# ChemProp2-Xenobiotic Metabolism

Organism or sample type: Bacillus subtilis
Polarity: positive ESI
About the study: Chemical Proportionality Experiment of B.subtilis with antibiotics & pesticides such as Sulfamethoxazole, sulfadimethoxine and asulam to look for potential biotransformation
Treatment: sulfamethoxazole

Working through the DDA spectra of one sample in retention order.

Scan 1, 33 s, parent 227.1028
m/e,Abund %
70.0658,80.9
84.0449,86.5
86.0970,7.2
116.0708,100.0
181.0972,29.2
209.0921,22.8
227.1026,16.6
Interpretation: Peaks explained: 209.0921 C10H13N2O3+, 181.0972 C9H13N2O2+, 116.0708 C5H10NO2+, 86.0970 C5H12N+, 84.0449 C4H6NO+, 70.0658 C4H8N+. Level 2: PyroGlu-Pro | C10H14N2O4 | [M+H]+ | O=C1CCC(C(=O)N2CCCC2C(=O)O)N1. (Organic acids and derivatives / Carboxylic acids and derivatives)

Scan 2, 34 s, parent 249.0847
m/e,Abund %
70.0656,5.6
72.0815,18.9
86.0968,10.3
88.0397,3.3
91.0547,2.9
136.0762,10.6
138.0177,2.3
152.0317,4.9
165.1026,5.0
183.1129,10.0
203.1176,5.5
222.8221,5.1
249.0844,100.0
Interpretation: The ion is C10H14N2NaO4+. Another ion of the same compound would help confirm this. Estimated probability 0.95.

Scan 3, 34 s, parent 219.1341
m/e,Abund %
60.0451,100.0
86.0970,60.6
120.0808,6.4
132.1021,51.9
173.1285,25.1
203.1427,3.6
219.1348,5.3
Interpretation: Main product ions: 173.1285 C8H17N2O2+, 132.1021 C6H14NO2+, 86.0970 C5H12N+, 60.0451 C2H6NO+. C9H18N2O4, seen as [M+H]+. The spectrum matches Serylleucine, CC(C)CC(NC(=O)C(N)CO)C(=O)O (MSI level 2). A positional isomer or stereoisomer could give the same spectrum. Class: Organic acids and derivatives / Carboxylic acids and derivatives.

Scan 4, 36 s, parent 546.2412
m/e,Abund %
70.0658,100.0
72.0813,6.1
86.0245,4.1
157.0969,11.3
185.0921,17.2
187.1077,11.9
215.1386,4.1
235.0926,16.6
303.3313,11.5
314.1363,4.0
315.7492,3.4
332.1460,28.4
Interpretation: Fragments: 332.1460 C13H22N3O7+, 185.0921 C8H13N2O3+, 70.0658 C4H8N+. Ion C22H36N5O11+, likely [M+H]+ of C22H35N5O11; structure open. Class: Polypeptides. Estimated probability 0.97.
Ranked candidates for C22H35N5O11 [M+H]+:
  CC(C)C(NC(=O)C(N)CC(=O)O)C(=O)N1CCCC1C(=O)NC(CO)C(=O)NC(CCC(=O)O)C(=O)O (in silico), p=8%
  CC(C)C(N)C(=O)NC(CC(=O)O)C(=O)N1CCCC1C(=O)NC(CO)C(=O)NC(CCC(=O)O)C(=O)O (in silico), p=4%
  not listed, p=88%

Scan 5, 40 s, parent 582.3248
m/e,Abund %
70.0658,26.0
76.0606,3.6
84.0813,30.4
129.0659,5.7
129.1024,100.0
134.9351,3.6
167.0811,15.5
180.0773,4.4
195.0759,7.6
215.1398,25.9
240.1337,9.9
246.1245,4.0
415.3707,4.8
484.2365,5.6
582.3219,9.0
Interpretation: Fragment formulas: 215.1398 C10H19N2O3+, 129.1024 C6H13N2O+, 84.0813 C5H10N+, 70.0658 C4H8N+. Ion C26H44N7O8+, likely [M+H]+ of C26H43N7O8; structure open. Estimated probability 0.91.
Ranked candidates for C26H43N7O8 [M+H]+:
  CC(C)C(NC(=O)C1CCCN1C(=O)C(CCCCN)NC(=O)C(CCC(N)=O)NC(=O)C1CCC(=O)N1)C(=O)O (in silico), p=21%
  not listed, p=79%

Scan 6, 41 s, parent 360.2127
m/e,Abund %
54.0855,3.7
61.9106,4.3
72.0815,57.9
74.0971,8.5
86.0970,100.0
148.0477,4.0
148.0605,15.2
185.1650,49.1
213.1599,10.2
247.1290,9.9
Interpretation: Fragments: 185.1650 C10H21N2O+, 148.0605 C5H10NO4+, 86.0970 C5H12N+, 72.0815 C4H10N+. Ion C16H30N3O6+, likely [M+H]+ of C16H29N3O6; structure open. Class: Polypeptides. Estimated probability 0.98.
Ranked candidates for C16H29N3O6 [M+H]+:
  Ile-Val-Glu, CCC(C)C(N)C(=O)NC(C(=O)NC(CCC(=O)O)C(=O)O)C(C)C, p=48%
  Leu-Val-Glu, CC(C)CC(N)C(=O)NC(C(=O)NC(CCC(=O)O)C(=O)O)C(C)C, p=6%
  Val-Ile-Glu, CCC(C)C(NC(=O)C(N)C(C)C)C(=O)NC(CCC(=O)O)C(=O)O, p=4%
  not listed, p=42%

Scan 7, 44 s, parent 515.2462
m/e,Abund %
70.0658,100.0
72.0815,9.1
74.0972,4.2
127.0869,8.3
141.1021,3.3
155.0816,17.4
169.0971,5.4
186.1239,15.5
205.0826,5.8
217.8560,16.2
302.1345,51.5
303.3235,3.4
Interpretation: Peaks explained: 302.1345 C12H20N3O6+, 155.0816 C7H11N2O2+, 70.0658 C4H8N+. Ion C21H35N6O9+, likely [M+H]+ of C21H34N6O9; structure open. Class: Carboxylic acids and derivatives. Estimated probability 0.99.
Ranked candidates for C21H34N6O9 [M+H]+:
  CC(C)C(NC(=O)C(N)CC(N)=O)C(=O)N1CCCC1C(=O)NCC(=O)NC(CCC(=O)O)C(=O)O (in silico), p=21%
  not listed, p=79%

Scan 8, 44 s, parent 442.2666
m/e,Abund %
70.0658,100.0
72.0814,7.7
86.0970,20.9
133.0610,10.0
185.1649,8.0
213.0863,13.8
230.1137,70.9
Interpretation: Fragments: 230.1137 C9H16N3O4+, 86.0970 C5H12N+, 70.0658 C4H8N+. Ion C20H36N5O6+, likely [M+H]+ of C20H35N5O6; structure open. Estimated probability 1.00.
Ranked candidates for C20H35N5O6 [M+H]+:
  CC(C)CC(N)C(=O)NC(C(=O)N1CCCC1C(=O)NC(CC(N)=O)C(=O)O)C(C)C (in silico), p=7%
  CCC(C)C(N)C(=O)NC(C(=O)N1CCCC1C(=O)NC(CC(N)=O)C(=O)O)C(C)C (in silico), p=4%
  not listed, p=89%

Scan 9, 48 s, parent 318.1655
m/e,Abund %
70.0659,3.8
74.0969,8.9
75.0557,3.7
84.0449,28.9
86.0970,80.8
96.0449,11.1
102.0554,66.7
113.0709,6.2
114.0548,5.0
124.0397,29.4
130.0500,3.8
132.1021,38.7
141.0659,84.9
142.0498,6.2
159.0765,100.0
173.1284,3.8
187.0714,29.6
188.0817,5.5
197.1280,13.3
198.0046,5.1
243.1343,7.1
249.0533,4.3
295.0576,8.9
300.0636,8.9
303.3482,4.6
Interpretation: Fragments: 159.0765 C6H11N2O3+, 141.0659 C6H9N2O2+, 86.0970 C5H12N+. Ion C13H24N3O6+, likely [M+H]+ of C13H23N3O6; structure open. Estimated probability 0.96.
Ranked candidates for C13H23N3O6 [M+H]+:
  Glu-Gly-Ile, CCC(C)C(NC(=O)CNC(=O)C(N)CCC(=O)O)C(=O)O, p=9%
  Glu-Gly-Leu, CC(C)CC(NC(=O)CNC(=O)C(N)CCC(=O)O)C(=O)O, p=4%
  Gly-Glu-Ile, CCC(C)C(NC(=O)C(CCC(=O)O)NC(=O)CN)C(=O)O, p=4%
  Gly-Glu-Leu, CC(C)CC(NC(=O)C(CCC(=O)O)NC(=O)CN)C(=O)O, p=3%
  not listed, p=80%

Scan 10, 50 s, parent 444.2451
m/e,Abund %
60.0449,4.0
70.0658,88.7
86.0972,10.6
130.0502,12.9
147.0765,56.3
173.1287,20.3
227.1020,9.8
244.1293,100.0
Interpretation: Ion C19H34N5O7+, likely [M+H]+ of C19H33N5O7; structure open. Estimated probability 0.96.

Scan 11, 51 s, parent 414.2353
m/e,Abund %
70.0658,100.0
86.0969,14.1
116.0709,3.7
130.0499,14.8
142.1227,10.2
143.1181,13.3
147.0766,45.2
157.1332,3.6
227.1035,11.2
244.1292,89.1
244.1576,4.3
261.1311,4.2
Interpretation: Fragment formulas: 244.1292 C10H18N3O4+, 147.0766 C5H11N2O3+, 143.1181 C7H15N2O+, 130.0499 C5H8NO3+, 86.0969 C5H12N+, 70.0658 C4H8N+. Ion C18H32N5O6+, likely [M+H]+ of C18H31N5O6; structure open. Class: Polypeptides. Estimated probability 0.98.
Ranked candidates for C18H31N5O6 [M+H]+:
  CC(C)CC(NC(=O)CN)C(=O)N1CCCC1C(=O)NC(CCC(N)=O)C(=O)O (in silico), p=6%
  CCC(C)C(NC(=O)CN)C(=O)N1CCCC1C(=O)NC(CCC(N)=O)C(=O)O (in silico), p=5%
  not listed, p=89%

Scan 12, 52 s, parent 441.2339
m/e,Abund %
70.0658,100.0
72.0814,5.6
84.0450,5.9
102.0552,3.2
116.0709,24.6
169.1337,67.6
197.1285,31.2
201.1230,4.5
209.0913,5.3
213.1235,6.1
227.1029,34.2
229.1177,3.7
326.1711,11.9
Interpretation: Peaks explained: 326.1711 C15H24N3O5+, 227.1029 C10H15N2O4+, 197.1285 C10H17N2O2+, 169.1337 C9H17N2O+, 116.0709 C5H10NO2+, 70.0658 C4H8N+. Ion C20H33N4O7+, likely [M+H]+ of C20H32N4O7; structure open. Class: Polypeptides. Estimated probability 0.99.
Ranked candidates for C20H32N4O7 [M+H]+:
  CC(C)C(NC(=O)C1CCCN1)C(=O)NC(CCC(=O)O)C(=O)N1CCCC1C(=O)O (in silico), p=22%
  not listed, p=78%

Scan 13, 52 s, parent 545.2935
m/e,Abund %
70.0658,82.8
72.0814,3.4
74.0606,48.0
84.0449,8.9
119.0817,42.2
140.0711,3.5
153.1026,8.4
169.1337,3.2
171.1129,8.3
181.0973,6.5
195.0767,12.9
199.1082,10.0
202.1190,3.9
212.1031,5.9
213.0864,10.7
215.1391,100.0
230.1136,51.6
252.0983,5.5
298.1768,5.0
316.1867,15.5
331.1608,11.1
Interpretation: Fragment formulas: 230.1136 C9H16N3O4+, 215.1391 C10H19N2O3+, 70.0658 C4H8N+. Ion C23H41N6O9+, likely [M+H]+ of C23H40N6O9; structure open. Class: Polypeptides. Estimated probability 0.97.

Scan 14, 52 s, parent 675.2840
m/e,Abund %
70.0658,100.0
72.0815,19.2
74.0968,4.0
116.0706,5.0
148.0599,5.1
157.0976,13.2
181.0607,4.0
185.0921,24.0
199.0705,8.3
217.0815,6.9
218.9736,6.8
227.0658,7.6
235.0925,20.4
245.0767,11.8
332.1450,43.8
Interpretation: Peaks explained: 185.0921 C8H13N2O3+, 70.0658 C4H8N+. The ion is C27H43N6O14+. Estimated probability 0.92.

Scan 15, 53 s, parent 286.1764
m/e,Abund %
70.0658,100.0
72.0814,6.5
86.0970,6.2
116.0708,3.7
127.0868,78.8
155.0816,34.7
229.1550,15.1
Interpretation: Fragments: 229.1550 C11H21N2O3+, 155.0816 C7H11N2O2+, 127.0868 C6H11N2O+, 70.0658 C4H8N+. Ion C13H24N3O4+, likely [M+H]+ of C13H23N3O4; structure open. Estimated probability 0.99.
Ranked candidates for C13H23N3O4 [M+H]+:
  Gly-Pro-Ile, CCC(C)C(NC(=O)C1CCCN1C(=O)CN)C(=O)O, p=16%
  Gly-Pro-Leu, CC(C)CC(NC(=O)C1CCCN1C(=O)CN)C(=O)O, p=10%
  not listed, p=74%

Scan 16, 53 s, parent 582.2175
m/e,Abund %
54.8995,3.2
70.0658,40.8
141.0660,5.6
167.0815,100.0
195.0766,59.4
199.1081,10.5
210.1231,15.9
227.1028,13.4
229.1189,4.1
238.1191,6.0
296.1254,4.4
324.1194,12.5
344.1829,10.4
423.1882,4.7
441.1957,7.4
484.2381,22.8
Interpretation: Assigned ions: 195.0766 C9H11N2O3+, 167.0815 C8H11N2O2+, 70.0658 C4H8N+. Ion C21H37N5O12P+, likely [M+H]+ of C21H36N5O12P; structure open. Estimated probability 0.91.

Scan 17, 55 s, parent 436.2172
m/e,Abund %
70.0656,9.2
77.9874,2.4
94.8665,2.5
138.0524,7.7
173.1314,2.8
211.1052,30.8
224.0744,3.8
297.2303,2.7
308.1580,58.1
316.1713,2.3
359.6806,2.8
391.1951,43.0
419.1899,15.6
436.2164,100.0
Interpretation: Assigned ions: 419.1899 C18H28N4NaO6+, 391.1951 C17H28N4NaO5+, 211.1052 C8H16N2NaO3+, 70.0656 C4H8N+. Ion C18H31N5NaO6+, likely [M+Na]+ of C18H31N5O6; structure open. Class: Polypeptides. Estimated probability 0.98.
Ranked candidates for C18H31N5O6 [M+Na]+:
  CC(C)CC(N)C(=O)NCC(=O)N1CCCC1C(=O)NC(CCC(N)=O)C(=O)O (in silico), p=7%
  CCC(C)C(N)C(=O)NCC(=O)N1CCCC1C(=O)NC(CCC(N)=O)C(=O)O (in silico), p=3%
  not listed, p=90%

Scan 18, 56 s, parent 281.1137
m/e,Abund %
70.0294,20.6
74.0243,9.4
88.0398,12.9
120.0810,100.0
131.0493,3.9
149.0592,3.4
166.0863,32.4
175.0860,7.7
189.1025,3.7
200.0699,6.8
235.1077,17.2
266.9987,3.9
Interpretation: Fragments: 235.1077 C12H15N2O3+, 166.0863 C9H12NO2+, 120.0810 C8H10N+, 70.0294 C3H4NO+. [M+H]+, C13H16N2O5, NC(CC(=O)O)C(=O)NC(Cc1ccccc1)C(=O)O, Asp-Phe [level 2]. Belongs to Carboxylic acids and derivatives.

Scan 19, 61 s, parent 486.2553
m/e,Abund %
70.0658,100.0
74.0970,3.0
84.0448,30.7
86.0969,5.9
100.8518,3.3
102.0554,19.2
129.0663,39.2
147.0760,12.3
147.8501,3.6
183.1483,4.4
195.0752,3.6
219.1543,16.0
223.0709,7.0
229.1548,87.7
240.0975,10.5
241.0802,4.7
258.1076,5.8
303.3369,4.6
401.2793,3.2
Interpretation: Peaks explained: 229.1548 C11H21N2O3+, 70.0658 C4H8N+. Ion C21H36N5O8+, likely [M+H]+ of C21H35N5O8; structure open. Estimated probability 0.99.
Ranked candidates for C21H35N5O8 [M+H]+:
  CC(C)CC(NC(=O)C1CCCN1C(=O)C(CCC(N)=O)NC(=O)C(N)CCC(=O)O)C(=O)O (in silico), p=6%
  CCC(C)C(NC(=O)C1CCCN1C(=O)C(CCC(N)=O)NC(=O)C(N)CCC(=O)O)C(=O)O (in silico), p=5%
  not listed, p=89%

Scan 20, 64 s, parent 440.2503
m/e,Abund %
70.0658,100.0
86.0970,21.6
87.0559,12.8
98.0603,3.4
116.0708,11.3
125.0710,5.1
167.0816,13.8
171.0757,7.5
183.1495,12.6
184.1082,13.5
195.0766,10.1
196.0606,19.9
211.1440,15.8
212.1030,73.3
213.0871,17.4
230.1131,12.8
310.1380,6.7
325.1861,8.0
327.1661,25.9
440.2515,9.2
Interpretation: Peaks explained: 212.1030 C9H14N3O3+, 70.0658 C4H8N+. Ion C20H34N5O6+, likely [M+H]+ of C20H33N5O6; structure open. Estimated probability 0.99.
Ranked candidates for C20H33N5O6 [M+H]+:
  CCC(C)C(N)C(=O)N1CCCC1C(=O)NC(CC(N)=O)C(=O)N1CCCC1C(=O)O (in silico), p=13%
  not listed, p=87%

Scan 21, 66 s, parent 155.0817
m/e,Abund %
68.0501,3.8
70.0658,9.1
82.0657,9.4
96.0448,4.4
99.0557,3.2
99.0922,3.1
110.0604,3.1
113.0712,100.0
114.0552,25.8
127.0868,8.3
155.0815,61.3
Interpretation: Peaks explained: 114.0552 C5H8NO2+, 113.0712 C5H9N2O+. The ion is C7H11N2O2+. Estimated probability 1.00.

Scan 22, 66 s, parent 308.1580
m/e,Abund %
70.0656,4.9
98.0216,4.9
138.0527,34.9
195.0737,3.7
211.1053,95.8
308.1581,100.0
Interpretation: Ion C13H23N3NaO4+, likely [M+Na]+ of C13H23N3O4; structure open. Estimated probability 0.91.
Ranked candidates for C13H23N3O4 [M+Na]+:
  Val-Ala-Pro, CC(NC(=O)C(N)C(C)C)C(=O)N1CCCC1C(=O)O, p=45%
  Ala-Val-Pro, CC(N)C(=O)NC(C(=O)N1CCCC1C(=O)O)C(C)C, p=9%
  not listed, p=46%
